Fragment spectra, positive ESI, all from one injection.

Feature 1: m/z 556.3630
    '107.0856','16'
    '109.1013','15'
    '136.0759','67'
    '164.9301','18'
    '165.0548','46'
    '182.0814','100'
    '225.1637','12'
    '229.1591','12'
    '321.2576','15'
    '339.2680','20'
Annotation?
Tyr-DCA, CC(CCC(=O)NC(Cc1ccc(O)cc1)C(=O)O)C1CCC2C3CCC4CC(O)CCC4(C)C3CC(O)C12C or a close isomer (C33H49NO6, [M+H]+). Elutes at 278 s.
Peak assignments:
- 107.0856 = C8H11+
- 109.1013 = C8H13+
- 136.0759 = C8H10NO+
- 165.0548 = C9H9O3+
- 182.0814 = C9H12NO3+
- 225.1637 = C17H21+
- 229.1591 = C16H21O+
- 321.2576 = C24H33+
- 339.2680 = C24H35O+
Chance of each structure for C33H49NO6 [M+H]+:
- Tyr-DCA, CC(CCC(=O)NC(Cc1ccc(O)cc1)C(=O)O)C1CCC2C3CCC4CC(O)CCC4(C)C3CC(O)C12C: 42%
- Tyr-CDCA, CC(CCC(=O)NC(Cc1ccc(O)cc1)C(=O)O)C1CCC2C3C(O)CC4CC(O)CCC4(C)C3CCC12C: 8%
- none of these: 50%

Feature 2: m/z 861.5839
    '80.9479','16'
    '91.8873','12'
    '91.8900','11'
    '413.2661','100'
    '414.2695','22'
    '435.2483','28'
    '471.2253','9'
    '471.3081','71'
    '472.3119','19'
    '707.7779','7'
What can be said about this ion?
No annotation. Elutes at 283 s.

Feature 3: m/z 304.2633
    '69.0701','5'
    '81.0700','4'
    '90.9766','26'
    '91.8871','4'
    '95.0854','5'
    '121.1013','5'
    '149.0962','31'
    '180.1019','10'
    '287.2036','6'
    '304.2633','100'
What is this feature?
The ion is C20H34NO+. Elutes at 272 s.
Peak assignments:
- 69.0701 = C5H9+
- 81.0700 = C6H9+
- 95.0854 = C7H11+
- 121.1013 = C9H13+
- 149.0962 = C10H13O+
- 304.2633 = C20H34NO+ (precursor)

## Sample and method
Organism: Homo sapiens
Acquired on: Q Exactive
Study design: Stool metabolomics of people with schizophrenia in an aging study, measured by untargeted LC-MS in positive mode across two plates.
Material: stool
Method: positive mode, Q Exactive
Clinical group: schizophrenia
Project: Schizophrenia and aging study
